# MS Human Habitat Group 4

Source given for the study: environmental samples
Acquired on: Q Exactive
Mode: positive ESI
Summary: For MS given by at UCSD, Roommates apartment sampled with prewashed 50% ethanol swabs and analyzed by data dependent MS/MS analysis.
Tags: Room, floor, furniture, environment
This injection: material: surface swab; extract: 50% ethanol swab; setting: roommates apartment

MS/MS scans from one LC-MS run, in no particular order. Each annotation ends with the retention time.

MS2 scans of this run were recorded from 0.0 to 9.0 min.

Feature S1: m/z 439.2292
81.0705:2[C6H9+] 83.0860:2[C6H11+] 89.0602:3[C4H9O2+] 93.0703:2[C7H9+] 95.0860:3[C7H11+] 97.1014:2[C7H13+] 107.0859:2[C8H11+] 109.1014:4[C8H13+] 125.0962:3[C8H13O+] 133.0859:2 189.1120:2[C9H17O4+] 195.0992:7[C9H16NaO3+] 211.0938:11[C9H16NaO4+] 229.1431:3[C12H21O4+] 245.1420:2 251.1252:7[C12H20NaO4+] 267.1201:8[C12H20NaO5+] 439.2296:100[C21H36NaO8+ (precursor)]
-> Ion C21H36NaO8+, likely [M+Na]+ of C21H36O8; structure open. Observed at 4.3 min.

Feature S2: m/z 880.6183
83.0860:3 85.1017:21[C6H13+] 87.0445:16[C4H7O2+] 89.0601:100[C4H9O2+] 90.0634:4 117.0911:11[C6H13O2+] 131.0702:4[C6H11O3+] 133.0859:51 134.0891:4 141.1637:3 161.1171:3 175.0961:3 177.1119:17[C8H17O4+] 185.1899:3 221.1378:3 229.2157:5[C14H29O2+] 273.2422:4 880.6213:3[C42H90NO17+ (precursor)]
-> Ion C42H90NO17+, likely [M+NH4]+ of C42H86O17; structure open. Likely class: Organooxygen compounds. Observed at 5.2 min.
Possible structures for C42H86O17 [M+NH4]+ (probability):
- CCCCCCCCCCOCCOCCOCCOCCOCCOCCOCCOCCOCCOCCOCCOCCOCCOCCOCCOCCO 30%
- not listed 70%

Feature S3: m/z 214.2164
81.0704:7[C6H9+] 83.0860:6[C6H11+] 85.0658:2 85.1025:2 88.0767:2 95.0858:13[C7H11+] 97.1016:7[C7H13+] 109.1027:5 113.0972:1 123.0820:2 133.1026:2 155.0878:2 161.1338:1 171.1763:5 183.1744:10[C12H23O+] 184.1792:2 198.2216:10 214.2163:100[C13H28NO+ (precursor)]
-> The ion is C13H28NO+. Observed at 4.5 min.

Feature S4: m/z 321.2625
83.0859:1 85.1016:20[C6H13+] 86.1050:2 87.0444:1 89.0601:100 90.0634:6 107.0704:6[C4H11O3+] 127.1480:2 133.0858:36 134.0890:3 151.0962:6[C6H15O4+] 171.1738:1 177.1118:6 195.1223:20[C8H19O5+] 196.1256:2 215.2000:2 321.2628:7[C17H37O5+ (precursor)]
-> Ion C17H37O5+, likely [M+H]+ of C17H36O5; structure open. Likely class: Organooxygen compounds. Observed at 5.1 min.
Possible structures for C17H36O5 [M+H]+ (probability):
- 2-[2-[2-(2-nonoxyethoxy)ethoxy]ethoxy]ethanol, CCCCCCCCCOCCOCCOCCOCCO 49%
- 2-[2-[2-[2-(7-methyloctoxy)ethoxy]ethoxy]ethoxy]ethanol, CC(C)CCCCCCOCCOCCOCCOCCO 4%
- 2-[2-[2-[2-(2-methyloctoxy)ethoxy]ethoxy]ethoxy]ethanol, CCCCCCC(C)COCCOCCOCCOCCO 4%
- 2-[2-[2-[2-(3-methyloctoxy)ethoxy]ethoxy]ethoxy]ethanol, CCCCCC(C)CCOCCOCCOCCOCCO 4%
- 2-[2-[2-[2-(6-methyloctoxy)ethoxy]ethoxy]ethoxy]ethanol, CCC(C)CCCCCOCCOCCOCCOCCO 3%
- not listed 36%

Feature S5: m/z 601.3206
81.0704:19[C6H9+] 89.0601:16[C4H9O2+] 95.0859:18[C7H11+] 97.1015:33[C7H13+] 123.0805:50[C8H11O+] 125.0962:53[C8H13O+] 141.0909:13[C8H13O2+] 153.0908:25[C9H13O2+] 171.1015:14[C9H15O3+] 187.0963:18[C9H15O4+] 189.1119:57[C9H17O4+] 227.1274:100[C12H19O4+] 228.1310:17 397.2213:32[C21H33O7+] 413.2164:47[C21H33O8+] 414.2279:13 583.3103:35[C30H47O11+] 584.3139:16
-> Ion C30H49O12+, likely [M+H]+ of C30H48O12; structure open. Observed at 4.8 min.

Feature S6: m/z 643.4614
83.0860:3 85.1016:22[C6H13+] 86.1050:2 87.0445:10[C4H7O2+] 89.0601:100[C4H9O2+] 90.0634:5 99.1171:3 117.0911:8[C6H13O2+] 131.0702:3 133.0858:47 134.0892:4 141.1637:3 177.1118:12[C8H17O4+] 185.1897:2 221.1376:2 229.2157:3 273.2415:2 447.3462:1
-> The ion is C32H67O12+. Likely class: Organooxygen compounds. Observed at 5.2 min.

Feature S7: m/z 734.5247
85.1016:18[C6H13+] 87.0445:13[C4H7O2+] 89.0601:100[C4H9O2+] 90.0634:5 117.0911:10[C6H13O2+] 127.1481:3 131.0703:3 133.0858:51 134.0891:3 171.1742:3 175.0966:3 177.1119:17[C8H17O4+] 215.2001:7[C13H27O2+] 221.1382:3 230.2474:16[C14H32NO+] 231.2507:4 259.2261:4[C15H31O3+] 734.5272:3[C35H76NO14+ (precursor)]
-> Ion C35H76NO14+, likely [M+NH4]+ of C35H72O14; structure open. Likely class: Organooxygen compounds. Observed at 5.1 min.
Possible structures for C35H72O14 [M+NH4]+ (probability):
- CCCCCCCCCOCCOCCOCCOCCOCCOCCOCCOCCOCCOCCOCCOCCOCCO 48%
- not listed 52%

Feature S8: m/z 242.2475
81.0704:8[C6H9+] 83.0496:4[C5H7O+] 83.0861:5[C6H11+] 90.0554:4 95.0859:9[C7H11+] 97.1015:4[C7H13+] 109.1014:8[C8H13+] 123.1168:3[C9H15+] 127.1118:6[C8H15O+] 181.1584:27 182.1621:5 183.1742:73[C12H23O+] 202.2163:26[C12H28NO+] 214.2162:15[C13H28NO+] 226.1804:3 226.2172:7[C14H28NO+] 226.2525:19 242.2475:100[C15H32NO+ (precursor)]
-> The ion is C15H32NO+. Observed at 4.6 min.

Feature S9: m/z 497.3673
83.0860:1 85.1016:20[C6H13+] 86.1048:1 87.0445:5[C4H7O2+] 89.0601:100[C4H9O2+] 90.0634:5 107.0704:1 117.0911:5[C6H13O2+] 127.1481:3 131.0702:1 133.0858:43 134.0892:3 171.1740:3 177.1118:11[C8H17O4+] 215.2001:3 221.1379:1 259.2261:1 447.3453:1
-> The ion is C25H53O9+. Observed at 5.0 min.

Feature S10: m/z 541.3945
83.0860:2 85.1016:20[C6H13+] 87.0445:6[C4H7O2+] 89.0601:100[C4H9O2+] 90.0634:5 97.1015:3 109.1014:3 117.0911:6[C6H13O2+] 125.0961:3 127.1482:3 133.0858:46 134.0892:3 171.1740:3 177.1119:12[C8H17O4+] 189.1119:3 215.2000:3 227.1272:2 369.2258:2
-> The ion is C27H57O10+. Another ion of the same compound would help confirm this. Observed at 5.0 min.

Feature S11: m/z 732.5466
85.1016:14[C6H13+] 87.0445:17[C4H7O2+] 89.0601:75[C4H9O2+] 97.1015:5[C7H13+] 99.0808:6[C6H11O+] 115.0755:15[C6H11O2+] 117.0911:100[C6H13O2+] 118.0945:7 125.0960:6[C8H13O+] 133.0858:41 175.1326:41[C9H19O3+] 177.1119:14[C8H17O4+] 215.2007:5[C13H27O2+] 227.1273:7[C12H19O4+] 230.2474:40[C14H32NO+] 231.2510:7 233.1742:13[C12H25O4+] 447.3457:8
-> The ion is C36H78NO13+. Likely class: Organooxygen compounds. Observed at 5.0 min.

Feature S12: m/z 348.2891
81.0704:1 85.0289:1 89.0602:1 91.0546:43[C7H7+] 92.0579:3 95.0860:1 101.0602:1 109.1014:1 111.0442:2 119.0857:1 129.0547:1 147.0652:1 149.1321:1 185.1530:1 256.2265:25[C15H30NO2+] 257.2296:5 269.2080:1 348.2891:100[C22H38NO2+ (precursor)]
-> Ion C22H38NO2+, likely [M]+ of C22H38NO2; structure open. Observed at 4.6 min.
Possible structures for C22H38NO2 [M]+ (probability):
- C[N+](C)(CCCCCCCCCCCCC(=O)O)Cc1ccccc1 (in silico) 19%
- not listed 81%

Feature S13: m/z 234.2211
81.0704:2 91.0546:52[C7H7+] 92.0579:5 95.0860:2[C7H11+] 105.0701:4[C8H9+] 107.0858:2 109.1014:2 117.0699:2 119.0855:2 133.1011:3 135.1168:2 142.1589:24[C9H20N+] 143.1622:2 147.1169:2[C11H15+] 175.1479:2 189.1636:5[C14H21+] 217.1586:4 234.2213:100[C16H28N+ (precursor)]
-> The ion is C16H28N+. Likely class: Benzene and substituted derivatives. Observed at 4.3 min.
Possible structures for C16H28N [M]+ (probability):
- benzyl-heptyl-dimethylazanium, CCCCCCC[N+](C)(C)Cc1ccccc1 10%
- not listed 90%

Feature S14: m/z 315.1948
105.0337:3 131.0854:2[C10H11+] 145.0646:3[C10H9O+] 147.0802:4[C10H11O+] 149.0595:14 150.0628:2 171.0802:3[C12H11O+] 173.0959:1[C12H13O+] 187.1115:100[C13H15O+] 188.1148:16 199.1114:8[C14H15O+] 200.1149:1 209.1322:2[C16H17+] 213.1270:5[C15H17O+] 227.1427:7[C16H19O+] 269.1895:7[C19H25O+] 270.1930:2 315.1949:59[C20H27O3+ (precursor)]
-> Neutral formula C20H26O3 ([M+H]+); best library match 1,4a-dimethyl-9-oxo-7-propan-2-yl-3,4,10,10a-tetrahydro-2H-phenanthrene-1-carboxylic acid, SMILES CC(C)c1ccc2c(c1)C(=O)CC1C(C)(C(=O)O)CCCC21C. (Lipids and lipid-like molecules > Prenol lipids). Observed at 5.2 min.

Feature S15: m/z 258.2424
81.0704:1[C6H9+] 83.0859:1[C6H11+] 85.1015:2[C6H13+] 86.0967:2[C5H12N+] 90.0553:10[C3H8NO2+] 95.0858:1[C7H11+] 97.1013:1[C7H13+] 109.1013:1[C8H13+] 121.1012:1[C9H13+] 132.1017:1[C6H14NO2+] 177.1635:1[C13H21+] 195.1737:1[C13H23O+] 212.2368:15[C14H30N+] 213.2403:3 240.2316:5[C15H30NO+] 240.2680:2 241.2351:2 258.2423:100[C15H32NO2+ (precursor)]
-> Ion C15H32NO2+, likely [M+H]+ of C15H31NO2; structure open. Likely class: Carboxylic acids and derivatives. Observed at 4.7 min.

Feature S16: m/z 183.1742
81.0704:27[C6H9+] 83.0860:10[C6H11+] 85.0652:4[C5H9O+] 93.0703:3[C7H9+] 95.0495:3 95.0859:27[C7H11+] 97.1015:5[C7H13+] 109.1014:17[C8H13+] 113.9639:25 123.0805:3 123.1168:10[C9H15+] 125.0596:4 131.9742:12 141.1272:10[C9H17O+] 141.9584:5 159.9690:7 165.0908:4 183.1742:100[C12H23O+ (precursor)]
-> Ion C12H23O+, likely [M+H]+ of C12H22O; structure open. Observed at 4.5 min.

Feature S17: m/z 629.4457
83.0860:2 85.1017:18[C6H13+] 87.0445:10[C4H7O2+] 89.0601:100[C4H9O2+] 90.0634:5 97.1016:2 117.0911:8[C6H13O2+] 125.0960:3 127.1481:3 131.0703:3 133.0859:45 134.0892:3 171.1742:3 177.1119:11[C8H17O4+] 189.1118:2 215.2001:3 227.1274:4 230.2475:6
-> The ion is C31H65O12+. Likely class: Organooxygen compounds. Observed at 5.0 min.

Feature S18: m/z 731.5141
83.0860:3 85.1017:22[C6H13+] 87.0445:14[C4H7O2+] 89.0602:100[C4H9O2+] 90.0634:5 99.1171:2 117.0912:9[C6H13O2+] 131.0703:3 133.0859:46 134.0892:3 141.1636:3 175.0963:2 177.1119:12[C8H17O4+] 185.1897:2 213.1846:2 221.1378:2 229.2158:3 447.3471:2
-> The ion is C36H75O14+. Likely class: Organooxygen compounds. Observed at 5.2 min.

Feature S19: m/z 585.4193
85.1016:19[C6H13+] 87.0445:8[C4H7O2+] 89.0601:100[C4H9O2+] 90.0634:5 97.1015:6[C7H13+] 109.1014:3 117.0911:8[C6H13O2+] 125.0961:8[C8H13O+] 127.1481:3 133.0858:46 171.1741:4 177.1119:12[C8H17O4+] 189.1118:8[C9H17O4+] 215.2002:4[C13H27O2+] 227.1273:13[C12H19O4+] 230.2475:4 397.2205:4 399.2368:7
-> Ion C29H61O11+, likely [M+H]+ of C29H60O11; structure open. Observed at 5.0 min.
Possible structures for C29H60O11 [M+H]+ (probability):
- CCCCCCCCCOCCOCCOCCOCCOCCOCCOCCOCCOCCOCCO 37%
- not listed 63%

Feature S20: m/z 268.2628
81.0704:3[C6H9+] 83.0496:1[C5H7O+] 83.0860:2[C6H11+] 85.1016:2[C6H13+] 93.0702:1[C7H9+] 95.0859:5[C7H11+] 97.1015:1[C7H13+] 107.0858:1[C8H11+] 109.1014:3[C8H13+] 116.0707:1 121.1012:2[C9H13+] 123.1168:2[C9H15+] 135.1168:2[C10H15+] 191.1791:2[C14H23+] 209.1897:16[C14H25O+] 211.2052:2[C14H27O+] 251.2000:1 268.2631:100[C17H34NO+ (precursor)]
-> The ion is C17H34NO+. Observed at 4.9 min.

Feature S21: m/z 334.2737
91.0546:44[C7H7+] 92.0579:4 111.0441:1 129.0543:1 169.1586:1 242.2110:26[C14H28NO2+] 243.2143:5 334.2735:100[C21H36NO2+ (precursor)]
-> Ion C21H36NO2+, likely [M]+ of C21H36NO2; structure open. Observed at 4.3 min.
Possible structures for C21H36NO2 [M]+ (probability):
- C[N+](C)(CCCCCCCCCCCC(=O)O)Cc1ccccc1 (in silico) 15%
- benzyl-(2-decoxy-2-oxoethyl)-dimethylazanium, CCCCCCCCCCOC(=O)C[N+](C)(C)Cc1ccccc1 5%
- not listed 80%

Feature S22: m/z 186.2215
81.0704:1 83.0861:1 85.1017:24[C6H13+] 86.1049:2 88.0220:2 95.0859:1 113.0963:1 123.0808:1 131.0853:1 141.0906:1 186.2215:100[C12H28N+ (precursor)]
-> The ion is C12H28N+. Likely class: Organonitrogen compounds. Observed at 4.8 min.

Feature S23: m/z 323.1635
105.0701:11[C8H9+] 107.0493:41[C7H7O+] 133.0647:57[C9H9O+] 147.0803:18[C10H11O+] 151.0751:58[C9H11O2+] 157.0646:7[C11H9O+] 161.0595:25[C10H9O2+] 175.0752:12[C11H11O2+] 176.0829:100[C11H12O2+•] 177.0901:40[C11H13O2+] 185.0958:22[C13H13O+] 189.0905:12[C12H13O2+] 201.0907:8[C13H13O2+] 203.1062:8[C13H15O2+] 230.1294:12[C15H18O2+•] 243.1010:11[C15H15O3+] 281.1167:13[C18H17O3+] 323.1634:95[C21H23O3+ (precursor)]
-> Precursor ion composition C21H23O3+; no structure assigned. Observed at 5.0 min.

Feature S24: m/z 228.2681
85.1016:3[C6H13+] 212.2368:2[C14H30N+] 228.2682:100[C15H34N+ (precursor)]
-> The ion is C15H34N+. Observed at 5.2 min.

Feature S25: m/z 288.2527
81.0704:7[C6H9+] 83.0859:5[C6H11+] 85.0654:3 90.0555:2 93.0702:3 95.0860:6[C7H11+] 97.0651:2 97.1016:4[C7H13+] 107.0858:3 109.1014:4 123.1169:3 141.1273:6[C9H17O+] 209.1897:8[C14H25O+] 252.2320:3 270.2423:100[C16H32NO2+] 271.1903:5 271.2457:24 288.2528:27[C16H34NO3+ (precursor)]
-> Ion C16H34NO3+, likely [M+H]+ of C16H33NO3; structure open. Observed at 4.4 min.

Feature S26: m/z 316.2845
81.0704:9[C6H9+] 83.0860:6[C6H11+] 84.0813:6[C5H10N+] 91.0546:41[C7H7+] 95.0858:13[C7H11+] 97.1015:6[C7H13+] 109.1014:12[C8H13+] 127.1117:11[C8H15O+] 183.1741:100[C12H23O+] 226.2159:12[C14H28NO+] 250.2527:13[C17H32N+] 260.2367:5 262.2516:4[C18H32N+] 271.2050:8 278.2469:7 280.2629:64[C18H34NO+] 281.2667:16 298.2734:12[C18H36NO2+]
-> Ion C18H38NO3+, likely [M+H]+ of C18H37NO3; structure open. Observed at 4.9 min.

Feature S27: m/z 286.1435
84.0812:3 86.0968:2 95.0859:1 112.0758:6[C6H10NO+] 115.0542:4 135.0439:16[C8H7O2+] 136.0471:2 143.0490:4 151.0991:2 171.0437:5[C11H7O2+] 173.0596:4 201.0543:100[C12H9O3+] 202.0576:15 226.2161:49 227.2196:2 268.2260:2 270.2422:7 286.1432:73[C17H20NO3+ (precursor)]
-> The ion is C17H20NO3+. Likely class: Benzodioxoles. Observed at 4.7 min.

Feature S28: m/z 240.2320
81.0704:5[C6H9+] 83.0861:2[C6H11+] 85.1017:3[C6H13+] 93.0713:2 95.0859:8[C7H11+] 97.0651:2[C6H9O+] 97.1016:2[C7H13+] 107.0858:3[C8H11+] 109.1026:5 121.1013:3[C9H13+] 128.0165:5 135.1185:2 142.1592:3[C9H20N+] 181.1585:9[C12H21O+] 183.1742:5[C12H23O+] 211.2086:5 224.2373:3 240.2317:100[C15H30NO+ (precursor)]
-> The ion is C15H30NO+. Observed at 4.8 min.
